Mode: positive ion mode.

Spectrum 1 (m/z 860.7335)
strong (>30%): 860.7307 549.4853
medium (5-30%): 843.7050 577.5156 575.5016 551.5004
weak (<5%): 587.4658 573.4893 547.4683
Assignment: Likely formula C53H94O7 ([M+NH4]+, ion C53H98NO7+). (p = 0.98). Retention time: 9.7 min.
Annotated peaks: 549.4853: C35H65O4+; 575.5016: C37H67O4+; 843.7050: C53H95O7+ loss of NH3; 860.7307: C53H98NO7+ precursor

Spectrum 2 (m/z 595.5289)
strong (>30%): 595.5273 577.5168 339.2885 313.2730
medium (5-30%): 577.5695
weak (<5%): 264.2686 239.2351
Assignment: Likely formula C37H70O5 ([M+H]+, ion C37H71O5+). Class: Glycerolipids. (p = 0.98). Retention time: 8.0 min.
Annotated peaks: 313.2730: C19H37O3+; 339.2885: C21H39O3+; 577.5168: C37H69O4+ loss of H2O; 595.5273: C37H71O5+ precursor

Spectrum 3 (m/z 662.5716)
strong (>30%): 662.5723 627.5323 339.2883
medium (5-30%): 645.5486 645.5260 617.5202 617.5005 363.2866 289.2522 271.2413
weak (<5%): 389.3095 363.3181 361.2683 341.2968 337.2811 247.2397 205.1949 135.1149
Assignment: [M+NH4]+ of DG 18:1_20:3, C41H72O5 (rule-based lipid annotation). Chain lengths come from the fragments; sn-positions and double-bond positions are open. Retention time: 8.0 min.
Annotated peaks: 271.2413: C20H31+; 289.2522: C20H33O+; 339.2883: C21H39O3+; 627.5323: C41H71O4+ loss of H2O + NH3; 645.5486: C41H73O5+ loss of NH3; 662.5723: C41H76NO5+ precursor

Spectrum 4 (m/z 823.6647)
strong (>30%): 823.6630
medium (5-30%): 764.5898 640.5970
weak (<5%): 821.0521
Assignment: Likely formula C46H93N2O6P ([M+Na]+, ion C46H93N2NaO6P+). (p = 0.99). Retention time: 8.0 min.
Annotated peaks: 764.5898: C43H84NNaO6P+ loss of C3H9N; 823.6630: C46H93N2NaO6P+ precursor

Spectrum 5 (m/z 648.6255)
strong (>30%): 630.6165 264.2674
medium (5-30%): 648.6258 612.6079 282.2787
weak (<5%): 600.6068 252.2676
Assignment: Level 3: Cer 18:1;O2/24:1 | C42H81NO3 | [M+H]+. Double-bond positions are not determined. Retention time: 8.5 min.
Annotated peaks: 264.2674: C18H34N+; 282.2787: C18H36NO+; 612.6079: C42H78NO+ loss of 2 H2O; 630.6165: C42H80NO2+ loss of H2O; 648.6258: C42H82NO3+ precursor

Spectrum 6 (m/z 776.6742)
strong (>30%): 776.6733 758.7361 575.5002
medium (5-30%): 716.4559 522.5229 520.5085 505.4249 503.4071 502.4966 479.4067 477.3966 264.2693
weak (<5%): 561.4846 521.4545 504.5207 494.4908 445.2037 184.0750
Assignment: Lipid: TG 45:3 (C48H86O6, [M+NH4]+). Only the total of carbons and double bonds is known. Retention time: 9.6 min.
Annotated peaks: 264.2693: C18H34N+; 477.3966: C30H53O4+; 494.4908: C32H64NO2+; 502.4966: C34H64NO+; 503.4071: C32H55O4+; 505.4249: C32H57O4+; 520.5085: C34H66NO2+; 521.4545: C33H61O4+; 522.5229: C34H68NO2+; 776.6733: C48H90NO6+ precursor

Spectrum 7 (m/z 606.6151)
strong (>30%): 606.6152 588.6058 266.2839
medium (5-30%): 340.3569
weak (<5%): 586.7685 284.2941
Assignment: Ion formula C40H80NO2+; adduct and structure open. (p = 1.00). Retention time: 8.6 min.
Annotated peaks: 266.2839: C18H36N+; 284.2941: C18H38NO+; 340.3569: C22H46NO+; 588.6058: C40H78NO+ loss of H2O; 606.6152: C40H80NO2+ precursor

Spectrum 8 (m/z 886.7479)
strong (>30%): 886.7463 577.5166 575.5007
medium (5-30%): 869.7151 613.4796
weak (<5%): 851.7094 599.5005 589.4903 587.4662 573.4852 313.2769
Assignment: Tentative composition C55H100NO7+. Retention time: 9.8 min.
Annotated peaks: 575.5007: C37H67O4+; 577.5166: C37H69O4+; 613.4796: C39H65O5+; 886.7463: C55H100NO7+ precursor

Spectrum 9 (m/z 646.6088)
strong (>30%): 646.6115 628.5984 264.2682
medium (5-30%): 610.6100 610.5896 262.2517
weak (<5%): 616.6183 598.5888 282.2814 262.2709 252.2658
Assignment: Fragments are those of a ceramide. Mass fits Cer 42:3;O2, C42H79NO3, as [M+H]+. Only the total of carbons and double bonds is known. Retention time: 8.2 min.
Annotated peaks: 262.2517: C18H32N+; 264.2682: C18H34N+; 610.5896: C42H76NO+ loss of 2 H2O; 646.6115: C42H80NO3+ precursor

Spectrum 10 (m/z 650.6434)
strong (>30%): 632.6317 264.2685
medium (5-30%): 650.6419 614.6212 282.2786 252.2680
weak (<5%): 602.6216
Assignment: Cer 18:1;O2/24:0, C42H83NO3, [M+H]+; ceramide by its class-specific fragments. Retention time: 8.9 min.
Annotated peaks: 252.2680: C17H34N+; 264.2685: C18H34N+; 282.2786: C18H36NO+; 614.6212: C42H80NO+ loss of 2 H2O; 632.6317: C42H82NO2+ loss of H2O; 650.6419: C42H84NO3+ precursor

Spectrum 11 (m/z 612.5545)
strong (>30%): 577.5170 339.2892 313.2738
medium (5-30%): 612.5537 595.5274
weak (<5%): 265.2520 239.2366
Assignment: Fragments are those of a diacylglycerol. Mass fits DG 16:0_18:1, C37H70O5, as [M+NH4]+. Double-bond positions are not determined. Retention time: 7.9 min.
Annotated peaks: 313.2738: C19H37O3+; 339.2892: C21H39O3+; 577.5170: C37H69O4+ loss of H2O + NH3; 595.5274: C37H71O5+ loss of NH3; 612.5537: C37H74NO5+ precursor

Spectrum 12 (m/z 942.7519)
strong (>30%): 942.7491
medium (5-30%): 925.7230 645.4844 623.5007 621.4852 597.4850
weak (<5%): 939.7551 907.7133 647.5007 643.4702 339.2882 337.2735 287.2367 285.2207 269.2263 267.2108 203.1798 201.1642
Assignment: Level 3: TG 58:11 | C61H96O6 | [M+NH4]+. Retention time: 9.8 min.
Annotated peaks: 201.1642: C15H21+; 203.1798: C15H23+; 267.2108: C20H27+; 269.2263: C20H29+; 285.2207: C20H29O+; 287.2367: C20H31O+; 337.2735: C21H37O3+; 339.2882: C21H39O3+; 597.4850: C39H65O4+; 621.4852: C41H65O4+; 623.5007: C41H67O4+; 643.4702: C43H63O4+; 647.5007: C43H67O4+; 942.7491: C61H100NO6+ precursor

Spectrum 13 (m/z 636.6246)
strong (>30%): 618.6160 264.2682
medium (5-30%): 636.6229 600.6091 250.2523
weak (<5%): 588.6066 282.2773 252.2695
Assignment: [M+H]+ of Cer 41:1;O2, C41H81NO3 (rule-based lipid annotation). Sum composition; the individual chains are not resolved. Retention time: 8.7 min.
Annotated peaks: 250.2523: C17H32N+; 264.2682: C18H34N+; 600.6091: C41H78NO+ loss of 2 H2O; 618.6160: C41H80NO2+ loss of H2O; 636.6229: C41H82NO3+ precursor

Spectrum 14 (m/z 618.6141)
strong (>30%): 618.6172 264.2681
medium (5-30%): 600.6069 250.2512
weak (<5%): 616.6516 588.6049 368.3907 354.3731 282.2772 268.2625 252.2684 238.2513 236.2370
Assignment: Ion formula C41H80NO2+; adduct and structure open. (p = 1.00). Retention time: 8.7 min.
Annotated peaks: 252.2684: C17H34N+; 264.2681: C18H34N+; 268.2625: C17H34NO+; 354.3731: C23H48NO+; 588.6049: C40H78NO+ loss of CH2O; 600.6069: C41H78NO+ loss of H2O; 618.6172: C41H80NO2+ precursor

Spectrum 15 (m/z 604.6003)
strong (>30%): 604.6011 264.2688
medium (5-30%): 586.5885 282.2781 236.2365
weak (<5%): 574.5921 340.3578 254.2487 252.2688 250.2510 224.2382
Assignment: Ion formula C40H78NO2+; adduct and structure open. Class: Sphingolipids. (p = 0.99). Retention time: 8.5 min.
Annotated peaks: 236.2365: C16H30N+; 252.2688: C17H34N+; 254.2487: C16H32NO+; 264.2688: C18H34N+; 282.2781: C18H36NO+; 574.5921: C39H76NO+ loss of CH2O; 604.6011: C40H78NO2+ precursor

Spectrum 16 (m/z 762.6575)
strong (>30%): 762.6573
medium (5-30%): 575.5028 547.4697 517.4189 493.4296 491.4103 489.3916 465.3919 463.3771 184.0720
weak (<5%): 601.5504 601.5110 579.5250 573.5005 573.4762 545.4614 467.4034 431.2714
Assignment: [M+NH4]+ of TG 44:3, C47H84O6 (rule-based lipid annotation). Only the total of carbons and double bonds is known. Retention time: 9.3 min.
Annotated peaks: 463.3771: C29H51O4+; 465.3919: C29H53O4+; 489.3916: C31H53O4+; 491.4103: C31H55O4+; 547.4697: C35H63O4+; 573.4762: C36H63NO4+•; 575.5028: C37H67O4+; 762.6573: C47H88NO6+ precursor

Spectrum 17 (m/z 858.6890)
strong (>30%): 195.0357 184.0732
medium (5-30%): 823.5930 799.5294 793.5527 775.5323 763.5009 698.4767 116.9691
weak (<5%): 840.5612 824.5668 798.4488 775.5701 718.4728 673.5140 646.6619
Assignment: phosphatidylcholine; PC 41:1; C49H96NO8P; [M+H]+. Sum composition; the individual chains are not resolved. Retention time: 9.1 min.
Annotated peaks: 184.0732: C5H15NO4P+

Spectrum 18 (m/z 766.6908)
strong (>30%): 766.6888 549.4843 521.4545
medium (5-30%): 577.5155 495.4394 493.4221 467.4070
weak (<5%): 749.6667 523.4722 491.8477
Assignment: Level 3: TG 44:1 | C47H88O6 | [M+NH4]+. Sum composition; the individual chains are not resolved. Retention time: 9.8 min.
Annotated peaks: 495.4394: C31H59O4+; 521.4545: C33H61O4+; 523.4722: C33H63O4+; 766.6888: C47H92NO6+ precursor

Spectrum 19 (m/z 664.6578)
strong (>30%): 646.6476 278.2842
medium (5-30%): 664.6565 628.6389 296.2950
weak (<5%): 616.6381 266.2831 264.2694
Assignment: Likely formula C43H85NO3 ([M+H]+, ion C43H86NO3+). Class: Sphingolipids. (p = 0.99). Retention time: 9.0 min.
Annotated peaks: 264.2694: C18H34N+; 266.2831: C18H36N+; 278.2842: C19H36N+; 296.2950: C19H38NO+; 628.6389: C43H82NO+ loss of 2 H2O; 646.6476: C43H84NO2+ loss of H2O; 664.6565: C43H86NO3+ precursor

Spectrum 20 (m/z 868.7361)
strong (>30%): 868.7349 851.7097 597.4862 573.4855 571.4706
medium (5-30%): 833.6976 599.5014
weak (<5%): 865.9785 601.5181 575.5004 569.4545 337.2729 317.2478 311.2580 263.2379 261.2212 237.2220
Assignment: Lipid: TG 52:6 (C55H94O6, [M+NH4]+). Sum composition; the individual chains are not resolved. Retention time: 9.8 min.
Annotated peaks: 261.2212: C18H29O+; 337.2729: C21H37O3+; 571.4706: C37H63O4+; 573.4855: C37H65O4+; 597.4862: C39H65O4+; 599.5014: C39H67O4+; 833.6976: C55H93O5+ loss of H2O + NH3; 851.7097: C55H95O6+ loss of NH3; 868.7349: C55H98NO6+ precursor

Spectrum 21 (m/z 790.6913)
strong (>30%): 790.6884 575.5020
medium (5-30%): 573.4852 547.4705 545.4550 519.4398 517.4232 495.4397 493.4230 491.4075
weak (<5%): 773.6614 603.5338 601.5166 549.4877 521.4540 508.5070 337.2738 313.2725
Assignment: [M+NH4]+ of TG 46:3, C49H88O6 (rule-based lipid annotation). Retention time: 9.7 min.
Annotated peaks: 313.2725: C19H37O3+; 491.4075: C31H55O4+; 493.4230: C31H57O4+; 495.4397: C31H59O4+; 517.4232: C33H57O4+; 519.4398: C33H59O4+; 521.4540: C33H61O4+; 545.4550: C35H61O4+; 547.4705: C35H63O4+; 573.4852: C37H65O4+; 575.5020: C37H67O4+; 601.5166: C39H69O4+; 603.5338: C39H71O4+; 790.6884: C49H92NO6+ precursor

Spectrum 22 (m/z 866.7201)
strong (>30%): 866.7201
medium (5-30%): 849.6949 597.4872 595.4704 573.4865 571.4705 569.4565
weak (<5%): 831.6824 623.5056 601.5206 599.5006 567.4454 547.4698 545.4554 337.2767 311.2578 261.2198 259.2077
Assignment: triacylglycerol; TG 52:7; C55H92O6; [M+NH4]+. Only the total of carbons and double bonds is known. Retention time: 9.6 min.
Annotated peaks: 311.2578: C19H35O3+; 337.2767: C24H35N+•; 545.4554: C35H61O4+; 547.4698: C35H63O4+; 569.4565: C37H61O4+; 571.4705: C37H63O4+; 573.4865: C37H65O4+; 595.4704: C39H63O4+; 597.4872: C39H65O4+; 599.5006: C39H67O4+; 601.5206: C39H69O4+; 623.5056: C41H67O4+; 831.6824: C55H91O5+ loss of H2O + NH3; 849.6949: C55H93O6+ loss of NH3; 866.7201: C55H96NO6+ precursor

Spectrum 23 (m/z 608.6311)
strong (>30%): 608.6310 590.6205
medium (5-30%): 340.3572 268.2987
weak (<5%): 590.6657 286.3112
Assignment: Likely formula C40H81NO2 ([M+H]+, ion C40H82NO2+). (p = 1.00). Retention time: 8.9 min.
Structure candidates for C40H81NO2 [M+H]+, most likely first: N-[(2S,3R)-3-hydroxyoctadecan-2-yl]docosanamide, CCCCCCCCCCCCCCCCCCCCCC(=O)NC(C)C(O)CCCCCCCCCCCCCCC: 0.30; CCCCCCCCCCCCCCCCCCCCCC(=O)NC(CO)CCCCCCCCCCCCCCCC (in silico): 0.05; not listed: 0.65
Annotated peaks: 268.2987: C18H38N+; 286.3112: C18H40NO+; 340.3572: C22H46NO+; 590.6205: C40H80NO+ loss of H2O; 608.6310: C40H82NO2+ precursor

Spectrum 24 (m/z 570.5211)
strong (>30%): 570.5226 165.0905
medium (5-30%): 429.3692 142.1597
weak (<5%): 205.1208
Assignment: Ion formula C38H68NO2+; adduct and structure open. (p = 0.94). Retention time: 9.2 min.
Annotated peaks: 142.1597: C9H20N+; 165.0905: C10H13O2+; 570.5226: C38H68NO2+ precursor

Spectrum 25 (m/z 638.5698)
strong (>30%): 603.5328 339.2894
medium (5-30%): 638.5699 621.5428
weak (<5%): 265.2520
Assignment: diacylglycerol; DG 18:1_18:1; C39H72O5; [M+NH4]+. Chain lengths come from the fragments; sn-positions and double-bond positions are open. Retention time: 8.0 min.
Annotated peaks: 339.2894: C21H39O3+; 603.5328: C39H71O4+ loss of H2O + NH3; 621.5428: C39H73O5+ loss of NH3; 638.5699: C39H76NO5+ precursor

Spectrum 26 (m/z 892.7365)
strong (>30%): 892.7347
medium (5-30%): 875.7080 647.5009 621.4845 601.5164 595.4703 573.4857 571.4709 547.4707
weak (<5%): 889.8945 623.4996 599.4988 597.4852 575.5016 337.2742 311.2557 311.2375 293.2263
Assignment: Level 3: TG 54:8 | C57H94O6 | [M+NH4]+. Only the total of carbons and double bonds is known. Retention time: 9.8 min.
Annotated peaks: 311.2375: C22H31O+; 337.2742: C21H37O3+; 547.4707: C35H63O4+; 571.4709: C37H63O4+; 573.4857: C37H65O4+; 575.5016: C37H67O4+; 595.4703: C39H63O4+; 597.4852: C39H65O4+; 601.5164: C39H69O4+; 647.5009: C43H67O4+; 875.7080: C57H95O6+ loss of NH3; 892.7347: C57H98NO6+ precursor

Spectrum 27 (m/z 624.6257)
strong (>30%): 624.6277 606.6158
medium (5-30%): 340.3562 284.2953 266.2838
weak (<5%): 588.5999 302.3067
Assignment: Lipid Cer 40:0;O2 (C40H81NO3, [M+H]+), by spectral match. Retention time: 8.6 min.
Annotated peaks: 266.2838: C18H36N+; 284.2953: C18H38NO+; 302.3067: C18H40NO2+; 340.3562: C22H46NO+; 606.6158: C40H80NO2+ loss of H2O; 624.6277: C40H82NO3+ precursor

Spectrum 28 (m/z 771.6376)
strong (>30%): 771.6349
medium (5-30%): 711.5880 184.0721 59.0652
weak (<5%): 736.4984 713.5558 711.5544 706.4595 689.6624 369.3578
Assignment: [M+H]+ of SM 39:2;O2, C44H87N2O6P (rule-based lipid annotation). Sum composition; the individual chains are not resolved. Retention time: 9.2 min.
Annotated peaks: 711.5544: C41H78NO6P+•; 713.5558: C40H78N2O6P+ loss of C4H10; 771.6349: C44H88N2O6P+ precursor

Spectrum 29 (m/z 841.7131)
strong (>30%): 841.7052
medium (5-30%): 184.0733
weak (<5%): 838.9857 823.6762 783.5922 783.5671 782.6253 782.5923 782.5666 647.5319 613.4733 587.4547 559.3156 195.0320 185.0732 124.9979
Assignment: Lipid: SM 44:2;O2 (C49H97N2O6P, [M+H]+). Retention time: 8.0 min.
Annotated peaks: 124.9979: C4HN2O3+; 184.0733: C5H15NO4P+

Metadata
Sample origin: Homo sapiens
Run details: method: QTOF positive mode; material: plasma
Dataset: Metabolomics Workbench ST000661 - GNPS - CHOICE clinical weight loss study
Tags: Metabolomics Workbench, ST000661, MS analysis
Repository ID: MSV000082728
